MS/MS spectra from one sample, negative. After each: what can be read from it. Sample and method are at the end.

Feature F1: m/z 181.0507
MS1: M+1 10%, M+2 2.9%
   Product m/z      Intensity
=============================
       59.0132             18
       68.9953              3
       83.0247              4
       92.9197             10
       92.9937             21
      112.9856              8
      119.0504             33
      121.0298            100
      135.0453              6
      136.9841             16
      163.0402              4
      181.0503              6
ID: The ion is C9H9O4-. RT = 7.5 min CE 40.
Assigned peaks: 59.0132 C2H3O2-; 119.0504 C8H7O-; 121.0298 C7H5O2-; 135.0453 C8H7O2-; 163.0402 C9H7O3-; 181.0503 C9H9O4- precursor

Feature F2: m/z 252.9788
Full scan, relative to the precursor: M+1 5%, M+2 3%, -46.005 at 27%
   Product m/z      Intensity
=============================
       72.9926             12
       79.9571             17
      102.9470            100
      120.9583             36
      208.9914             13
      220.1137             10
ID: The ion is C8H6NaO6S-. This ion alone may not settle the call. RT = 7.5 min CE 40.
Assigned peaks: 72.9926 C2HO3-; 102.9470 NaO3S-

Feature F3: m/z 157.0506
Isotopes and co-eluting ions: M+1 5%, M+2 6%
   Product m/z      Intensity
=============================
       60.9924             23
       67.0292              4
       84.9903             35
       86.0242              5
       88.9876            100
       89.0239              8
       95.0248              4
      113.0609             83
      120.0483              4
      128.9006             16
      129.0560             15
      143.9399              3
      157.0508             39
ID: C7H9O4-; most likely C7H10O4 as [M-H]-. No structure assigned. RT = 7.6 min CE 40.
Assigned peaks: 60.9924 CHO3-; 88.9876 C2HO4-; 89.0239 C3H5O3-; 113.0609 C6H9O2-; 129.0560 C6H9O3-; 157.0508 C7H9O4- precursor

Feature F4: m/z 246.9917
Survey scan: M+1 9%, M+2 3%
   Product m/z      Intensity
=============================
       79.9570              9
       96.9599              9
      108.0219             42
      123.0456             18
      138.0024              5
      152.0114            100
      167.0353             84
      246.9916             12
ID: C8H7O7S-; most likely C8H8O7S as [M-H]-. No structure assigned. RT = 7.6 min CE 40.
Chance of each structure for C8H8O7S [M-H]-: vanillic acid sulfateacid lactone, COc1cc(C(=O)O)ccc1OS(=O)(=O)O 0.19; 4-methoxy-3-(sulfooxy)benzoic acid, COc1ccc(C(=O)O)cc1OS(=O)(=O)O 0.16; not listed 0.65
Assigned peaks: 96.9599 HO4S-; 108.0219 C6H4O2-•; 123.0456 C7H7O2-; 152.0114 C7H4O4-•; 167.0353 C8H7O4-; 246.9916 C8H7O7S- precursor

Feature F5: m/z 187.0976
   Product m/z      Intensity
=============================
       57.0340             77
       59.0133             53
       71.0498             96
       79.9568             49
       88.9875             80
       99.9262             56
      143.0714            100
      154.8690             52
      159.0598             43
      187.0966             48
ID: The ion is C9H15O4-. RT = 7.6 min CE 40.
Assigned peaks: 57.0340 C3H5O-; 59.0133 C2H3O2-; 71.0498 C4H7O-; 88.9875 C2HO4-; 143.0714 C7H11O3-; 187.0966 C9H15O4- precursor

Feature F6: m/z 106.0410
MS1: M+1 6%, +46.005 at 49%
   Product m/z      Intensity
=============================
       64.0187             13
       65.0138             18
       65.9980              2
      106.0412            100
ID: C5H4N3-; most likely C5H5N3 as [M-H]-. No structure assigned. RT = 7.6 min CE 40.
Assigned peaks: 64.0187 C4H2N-; 65.0138 C3HN2-; 106.0412 C5H4N3- precursor

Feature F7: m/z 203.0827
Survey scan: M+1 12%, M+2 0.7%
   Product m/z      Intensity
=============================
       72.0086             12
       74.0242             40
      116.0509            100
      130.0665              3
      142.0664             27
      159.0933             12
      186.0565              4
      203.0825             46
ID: [M-H]- of Tryptophan (C11H12N2O2); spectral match. NC(Cc1c[nH]c2ccccc12)C(=O)O. RT = 7.6 min CE 40.
Assigned peaks: 72.0086 C2H2NO2-; 74.0242 C2H4NO2- glycinate; 116.0509 C8H6N-; 130.0665 C9H8N-; 142.0664 C10H8N-; 159.0933 C10H11N2-; 186.0565 C11H8NO2-; 203.0825 C11H11N2O2- precursor

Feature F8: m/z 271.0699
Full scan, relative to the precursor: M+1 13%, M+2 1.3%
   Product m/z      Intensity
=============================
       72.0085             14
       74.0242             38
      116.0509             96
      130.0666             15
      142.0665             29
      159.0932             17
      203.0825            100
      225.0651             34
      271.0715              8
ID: The ion is C12H12N2NaO4-. This ion alone may not settle the call. RT = 7.6 min CE 40.
Assigned peaks: 72.0085 C2H2NO2-; 74.0242 C2H4NO2-; 116.0509 C8H6N-; 130.0666 C9H8N-; 142.0665 C10H8N-; 159.0932 C10H11N2-; 203.0825 C11H11N2O2-; 225.0651 C11H10N2NaO2-; 271.0715 C12H12N2NaO4- precursor

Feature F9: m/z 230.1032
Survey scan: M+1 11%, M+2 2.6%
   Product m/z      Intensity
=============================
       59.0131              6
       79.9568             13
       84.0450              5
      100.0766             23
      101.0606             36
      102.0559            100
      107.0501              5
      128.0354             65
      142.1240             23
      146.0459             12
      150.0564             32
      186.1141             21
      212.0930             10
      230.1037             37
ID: C10H16NO5-; most likely C10H17NO5 as [M-H]-. No structure assigned. RT = 7.6 min CE 40.
Chance of each structure for C10H17NO5 [M-H]-: CC(C)CC(=O)NC(CCC(=O)O)C(=O)O 0.25; Glu-C5:0, CCCCC(=O)NC(CCC(=O)O)C(=O)O (in silico) 0.09; 2-(2-methylbutanoylamino)pentanedioic acid, CCC(C)C(=O)NC(CCC(=O)O)C(=O)O 0.05; not listed 0.61
Assigned peaks: 59.0131 C2H3O2-; 84.0450 C4H6NO-; 100.0766 C5H10NO-; 101.0606 C5H9O2-; 102.0559 C4H8NO2-; 107.0501 C7H7O-; 128.0354 C5H6NO3-; 142.1240 C8H16NO-; 146.0459 C5H8NO4-; 150.0564 C8H8NO2-; 186.1141 C9H16NO3-; 212.0930 C10H14NO4-; 230.1037 C10H16NO5- precursor

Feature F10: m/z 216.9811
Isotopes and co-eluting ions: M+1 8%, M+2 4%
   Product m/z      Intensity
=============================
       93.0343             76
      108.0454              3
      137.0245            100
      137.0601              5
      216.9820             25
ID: Ion formula probably C7H5O6S-. RT = 7.6 min CE 40.
Chance of each structure for C7H6O6S [M-H]-: 4-Hydroxybenzoic acid sulfate, O=C(O)c1ccc(OS(=O)(=O)O)cc1 0.11; 3-Hydroxybenzoic acid sulfate, O=C(O)c1cccc(OS(=O)(=O)O)c1 0.10; not listed 0.79
Assigned peaks: 93.0343 C6H5O-; 137.0245 C7H5O3-; 216.9820 C7H5O6S- precursor

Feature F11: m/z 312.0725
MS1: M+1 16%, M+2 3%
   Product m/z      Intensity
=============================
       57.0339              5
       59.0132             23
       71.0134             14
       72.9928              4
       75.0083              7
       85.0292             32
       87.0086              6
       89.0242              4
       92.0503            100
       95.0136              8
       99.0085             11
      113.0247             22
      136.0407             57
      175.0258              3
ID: C13H14NO8-; most likely C13H15NO8 as [M-H]-. No structure assigned. Class: Organooxygen compounds. RT = 7.7 min CE 40.
Assigned peaks: 57.0339 C3H5O-; 59.0132 C2H3O2-; 71.0134 C3H3O2-; 75.0083 C2H3O3-; 85.0292 C4H5O2-; 87.0086 C3H3O3-; 89.0242 C3H5O3-; 92.0503 C6H6N-; 95.0136 C5H3O2-; 99.0085 C4H3O3-; 113.0247 C5H5O3-; 136.0407 C7H6NO2-

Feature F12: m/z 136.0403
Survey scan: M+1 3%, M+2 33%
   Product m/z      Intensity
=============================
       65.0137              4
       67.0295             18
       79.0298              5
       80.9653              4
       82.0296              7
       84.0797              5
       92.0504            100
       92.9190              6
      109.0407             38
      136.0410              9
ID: C7H6NO2-; most likely C7H7NO2 as [M-H]-. No structure assigned. RT = 7.7 min CE 40.
Chance of each structure for C7H7NO2 [M-H]-: 2-Aminobenzoic acid, Nc1ccccc1C(=O)O 0.22; phenylcarbamic acid, O=C(O)Nc1ccccc1 0.06; 4-aminobenzoic acid, Nc1ccc(C(=O)O)cc1 0.04; 3-Pyridylacetic acid, O=C(O)Cc1cccnc1 0.04; not listed 0.64
Assigned peaks: 82.0296 C4H4NO-; 92.0504 C6H6N-; 136.0410 C7H6NO2- precursor

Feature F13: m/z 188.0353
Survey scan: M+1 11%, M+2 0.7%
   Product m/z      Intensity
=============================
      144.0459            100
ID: C10H6NO3-; most likely C10H7NO3 as [M-H]-. No structure assigned. RT = 7.7 min CE 40.
Chance of each structure for C10H7NO3 [M-H]-: Kynurenic acid, O=C(O)c1cc(=O)c2ccccc2[nH]1 0.36; 4-oxo-1H-quinoline-3-carboxylic acid, O=C(O)c1cnc2ccccc2c1O 0.04; not listed 0.60
Assigned peaks: 144.0459 C9H6NO-

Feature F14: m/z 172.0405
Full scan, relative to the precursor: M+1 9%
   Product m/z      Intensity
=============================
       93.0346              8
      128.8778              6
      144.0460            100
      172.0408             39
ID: The ion is C10H6NO2-. RT = 7.7 min CE 40.
Assigned peaks: 144.0460 C9H6NO-; 172.0408 C10H6NO2- precursor

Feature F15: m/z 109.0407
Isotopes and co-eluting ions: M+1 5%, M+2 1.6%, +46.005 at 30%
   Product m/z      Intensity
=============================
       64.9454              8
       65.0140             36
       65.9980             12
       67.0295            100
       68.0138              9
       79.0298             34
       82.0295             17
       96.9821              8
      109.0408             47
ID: C5H5N2O-; most likely C5H6N2O as [M-H]-. No structure assigned. RT = 7.7 min CE 40.
Chance of each structure for C5H6N2O [M-H]-: N-[(Z)-2-cyanoethenyl]acetamide, CC(=O)NC=CC#N 0.48; N-(1-cyanoethenyl)acetamide, C=C(C#N)NC(C)=O 0.08; 1-acetylaziridine-2-carbonitrile, CC(=O)N1CC1C#N 0.04; 2-(2,5-dihydro-1,2-oxazol-3-yl)acetonitrile, N#CCC1=CCON1 0.03; not listed 0.37
Assigned peaks: 65.0140 C3HN2-; 65.9980 C3NO-; 67.0295 C3H3N2-; 68.0138 C3H2NO-; 79.0298 C4H3N2-; 82.0295 C4H4NO-; 109.0408 C5H5N2O- precursor

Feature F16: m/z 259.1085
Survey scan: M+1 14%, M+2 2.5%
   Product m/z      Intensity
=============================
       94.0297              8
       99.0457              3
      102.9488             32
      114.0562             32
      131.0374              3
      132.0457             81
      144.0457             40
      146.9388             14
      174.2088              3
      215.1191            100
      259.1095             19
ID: Ion formula probably C14H15N2O3-. RT = 7.7 min CE 40.
Assigned peaks: 94.0297 C5H4NO-; 114.0562 C5H8NO2-; 132.0457 C8H6NO-; 144.0457 C9H6NO-; 215.1191 C13H15N2O-; 259.1095 C14H15N2O3- precursor

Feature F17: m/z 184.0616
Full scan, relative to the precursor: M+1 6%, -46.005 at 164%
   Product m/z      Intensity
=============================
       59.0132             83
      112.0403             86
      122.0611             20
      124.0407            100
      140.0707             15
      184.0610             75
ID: The ion is C8H10NO4-. RT = 7.7 min CE 40.
Assigned peaks: 59.0132 C2H3O2-; 112.0403 C5H6NO2-; 122.0611 C7H8NO-; 124.0407 C6H6NO2-; 184.0610 C8H10NO4- precursor

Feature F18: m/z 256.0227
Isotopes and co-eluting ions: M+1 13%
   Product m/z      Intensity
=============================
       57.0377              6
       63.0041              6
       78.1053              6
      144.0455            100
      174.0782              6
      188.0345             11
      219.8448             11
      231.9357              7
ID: C11H7NNaO5-; most likely C10H7NO3 as [M-H+HCOONa]-. No structure assigned. This ion alone may not settle the call. RT = 7.8 min CE 40.
Assigned peaks: 144.0455 C9H6NO-; 188.0345 C10H6NO3-

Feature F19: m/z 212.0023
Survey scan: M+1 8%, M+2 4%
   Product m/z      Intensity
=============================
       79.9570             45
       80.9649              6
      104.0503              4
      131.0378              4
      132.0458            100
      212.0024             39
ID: The ion is C8H6NO4S-. RT = 7.8 min CE 40.
Assigned peaks: 80.9649 HO3S-; 104.0503 C7H6N-; 132.0458 C8H6NO-; 212.0024 C8H6NO4S- precursor

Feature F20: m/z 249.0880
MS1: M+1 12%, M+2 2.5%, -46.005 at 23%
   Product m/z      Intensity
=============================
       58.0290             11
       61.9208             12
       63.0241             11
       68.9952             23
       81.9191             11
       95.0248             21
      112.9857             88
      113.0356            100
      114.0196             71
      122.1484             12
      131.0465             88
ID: The ion is C12H13N2O4-. RT = 7.8 min CE 40.
Assigned peaks: 58.0290 C2H4NO-; 63.0241 C5H3-; 95.0248 C4H3N2O-; 113.0356 C4H5N2O2-; 114.0196 C4H4NO3-; 131.0465 C4H7N2O3-

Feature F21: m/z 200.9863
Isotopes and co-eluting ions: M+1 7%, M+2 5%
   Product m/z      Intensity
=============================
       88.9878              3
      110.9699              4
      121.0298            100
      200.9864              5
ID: C7H5O5S-; most likely C7H6O5S as [M-H]-. No structure assigned. RT = 7.8 min CE 40.
Chance of each structure for C7H6O5S [M-H]-: benzoic acid sulfate, O=C(OS(=O)(=O)O)c1ccccc1 0.13; O=Cc1cccc(OS(=O)(=O)O)c1 0.04; not listed 0.83
Assigned peaks: 121.0298 C7H5O2-; 200.9864 C7H5O5S- precursor

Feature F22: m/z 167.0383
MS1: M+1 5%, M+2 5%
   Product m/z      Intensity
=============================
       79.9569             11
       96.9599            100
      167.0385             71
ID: C5H11O4S-; most likely C5H12O4S as [M-H]-. No structure assigned. Class: Organic sulfuric acids and derivatives. RT = 7.8 min CE 40.
Chance of each structure for C5H12O4S [M-H]-: 1-pentanol sulfate, CCCCCOS(=O)(=O)O 0.13; not listed 0.87
Assigned peaks: 96.9599 HO4S-; 167.0385 C5H11O4S- precursor

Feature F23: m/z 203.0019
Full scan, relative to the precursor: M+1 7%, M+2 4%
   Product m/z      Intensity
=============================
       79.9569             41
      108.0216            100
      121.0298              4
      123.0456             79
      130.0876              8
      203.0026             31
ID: C7H7O5S-; most likely C7H8O5S as [M-H]-. No structure assigned. Class: Organic sulfuric acids and derivatives. RT = 7.8 min CE 40.
Chance of each structure for C7H8O5S [M-H]-: 2-Methoxyphenol sulfate, COc1ccccc1OS(=O)(=O)O 0.26; 3-Methoxyphenol sulfate, COc1cccc(OS(=O)(=O)O)c1 0.07; not listed 0.67
Assigned peaks: 108.0216 C6H4O2-•; 123.0456 C7H7O2-; 203.0026 C7H7O5S- precursor

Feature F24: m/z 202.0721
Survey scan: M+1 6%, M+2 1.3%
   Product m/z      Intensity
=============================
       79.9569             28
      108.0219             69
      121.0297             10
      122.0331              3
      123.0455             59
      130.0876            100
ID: C8H12NO5-; most likely C8H13NO5 as [M-H]-. No structure assigned. Class: Carboxylic acids and derivatives. RT = 7.8 min CE 40.
Assigned peaks: 108.0219 C6H4O2-•; 121.0297 C7H5O2-; 123.0455 C7H7O2-; 130.0876 C6H12NO2-

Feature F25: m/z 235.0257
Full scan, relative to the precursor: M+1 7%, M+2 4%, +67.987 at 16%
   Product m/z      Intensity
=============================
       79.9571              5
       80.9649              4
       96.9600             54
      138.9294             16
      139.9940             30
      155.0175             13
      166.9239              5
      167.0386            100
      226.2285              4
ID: C6H12NaO6S-; most likely C5H12O4S as [M-H+HCOONa]-. No structure assigned. This ion alone may not settle the call. RT = 7.8 min CE 40.
Assigned peaks: 80.9649 HO3S-; 96.9600 HO4S-; 139.9940 C6H4O2S-•; 167.0386 C5H11O4S-

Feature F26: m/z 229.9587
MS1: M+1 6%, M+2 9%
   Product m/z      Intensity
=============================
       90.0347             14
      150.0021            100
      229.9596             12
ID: C7H4NO4S2-; most likely C7H5NO4S2 as [M-H]-. No structure assigned. RT = 7.9 min CE 40.
Assigned peaks: 90.0347 C6H4N-; 150.0021 C7H4NOS-; 229.9596 C7H4NO4S2- precursor

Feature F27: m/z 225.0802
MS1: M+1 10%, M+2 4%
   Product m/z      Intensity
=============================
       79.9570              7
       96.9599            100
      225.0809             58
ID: C8H17O5S-; most likely C8H18O5S as [M-H]-. No structure assigned. RT = 7.9 min CE 40.
Chance of each structure for C8H18O5S [M-H]-: [(3R,6R)-6-hydroxyoctan-3-yl] hydrogen sulfate, CCC(O)CCC(CC)OS(=O)(=O)O 0.08; 5-hydroxyoctan-3-yl hydrogen sulfate, CCCC(O)CC(CC)OS(=O)(=O)O 0.08; (2-ethyl-3-hydroxyhexyl) hydrogen sulfate, CCCC(O)C(CC)COS(=O)(=O)O 0.05; (6-hydroxy-2-methylheptan-3-yl) hydrogen sulfate, CC(O)CCC(OS(=O)(=O)O)C(C)C 0.05; not listed 0.74
Assigned peaks: 96.9599 HO4S-; 225.0809 C8H17O5S- precursor

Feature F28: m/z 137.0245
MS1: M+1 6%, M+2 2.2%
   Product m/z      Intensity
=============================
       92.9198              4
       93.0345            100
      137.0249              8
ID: C7H5O3-; most likely C7H6O3 as [M-H]-. No structure assigned. RT = 7.9 min CE 40.
Chance of each structure for C7H6O3 [M-H]-: Salicylic acid, O=C(O)c1ccccc1O 0.19; 4-Hydroxybenzoic acid, O=C(O)c1ccc(O)cc1 0.19; 3-hydroxybenzoic acid, O=C(O)c1cccc(O)c1 0.05; not listed 0.57
Assigned peaks: 93.0345 C6H5O-; 137.0249 C7H5O3- precursor

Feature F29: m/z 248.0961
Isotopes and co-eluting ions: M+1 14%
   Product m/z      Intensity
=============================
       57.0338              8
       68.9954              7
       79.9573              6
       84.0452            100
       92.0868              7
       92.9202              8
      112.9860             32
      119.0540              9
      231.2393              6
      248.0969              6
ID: C10H18NO4S-; most likely C10H19NO4S as [M-H]-. No structure assigned. Class: Carboxylic acids and derivatives. RT = 8.0 min CE 40.
Assigned peaks: 57.0338 C3H5O-; 84.0452 C4H6NO-; 119.0540 C5H11OS-; 248.0969 C10H18NO4S- precursor

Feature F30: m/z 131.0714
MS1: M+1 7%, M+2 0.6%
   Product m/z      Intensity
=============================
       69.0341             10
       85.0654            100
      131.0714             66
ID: The ion is C6H11O3-. RT = 8.0 min CE 40.
Assigned peaks: 69.0341 C4H5O-; 85.0654 C5H9O-; 131.0714 C6H11O3- precursor

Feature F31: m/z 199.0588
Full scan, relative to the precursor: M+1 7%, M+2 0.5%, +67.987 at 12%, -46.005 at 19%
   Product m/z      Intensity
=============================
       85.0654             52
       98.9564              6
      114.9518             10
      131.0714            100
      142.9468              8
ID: The ion is C7H12NaO5-. This ion alone may not settle the call. RT = 8.0 min CE 40.
Assigned peaks: 85.0654 C5H9O-; 131.0714 C6H11O3-

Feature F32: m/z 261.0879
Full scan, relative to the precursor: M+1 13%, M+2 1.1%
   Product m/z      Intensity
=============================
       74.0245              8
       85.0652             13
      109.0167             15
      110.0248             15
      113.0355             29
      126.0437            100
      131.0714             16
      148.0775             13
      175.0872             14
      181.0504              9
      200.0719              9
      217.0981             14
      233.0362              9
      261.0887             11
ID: C13H13N2O4-; most likely C13H14N2O4 as [M-H]-. No structure assigned. RT = 8.0 min CE 40.
Chance of each structure for C13H14N2O4 [M-H]-: O=C(O)CC1NC(=O)C(Cc2ccccc2)NC1=O 0.26; 2-(3-amino-2,5-dioxopyrrolidin-1-yl)-3-phenylpropanoic acid, NC1CC(=O)N(C(Cc2ccccc2)C(=O)O)C1=O 0.25; 2-(3-benzyl-2,5-dioxopiperazin-1-yl)acetic acid, O=C(O)CN1CC(=O)NC(Cc2ccccc2)C1=O 0.03; not listed 0.46
Assigned peaks: 74.0245 C2H4NO2-; 85.0652 C5H9O-; 109.0167 C5H3NO2-•; 110.0248 C5H4NO2-; 113.0355 C4H5N2O2-; 126.0437 C5H6N2O2-•; 148.0775 C9H10NO-; 175.0872 C10H11N2O-; 181.0504 C9H9O4-; 200.0719 C12H10NO2-; 217.0981 C12H13N2O2-; 261.0887 C13H13N2O4- precursor

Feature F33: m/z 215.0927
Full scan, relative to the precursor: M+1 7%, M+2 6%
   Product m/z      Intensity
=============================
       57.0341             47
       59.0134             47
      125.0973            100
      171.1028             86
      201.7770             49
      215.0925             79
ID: The ion is C10H15O5-. RT = 8.0 min CE 40.
Chance of each structure for C10H16O5 [M-H]-: 4-(carboxymethyl)-2,6-dimethyloxane-4-carboxylic acid, CC1CC(CC(=O)O)(C(=O)O)CC(C)O1 0.14; 6-hydroxy-3,5,6-trimethylhept-2-enedioic acid, CC(=CC(=O)O)CC(C)C(C)(O)C(=O)O 0.07; 5-hydroxy-3,5-dimethylcyclohexane-1,2-dicarboxylic acid, CC1CC(C)(O)CC(C(=O)O)C1C(=O)O 0.05; not listed 0.74
Assigned peaks: 57.0341 C3H5O-; 59.0134 C2H3O2-; 125.0973 C8H13O-; 171.1028 C9H15O3-; 215.0925 C10H15O5- precursor

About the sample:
Source: Canis lupus familiaris
Mass spectrometer: Thermo Q Exactive Orbitrap
Material: serum
This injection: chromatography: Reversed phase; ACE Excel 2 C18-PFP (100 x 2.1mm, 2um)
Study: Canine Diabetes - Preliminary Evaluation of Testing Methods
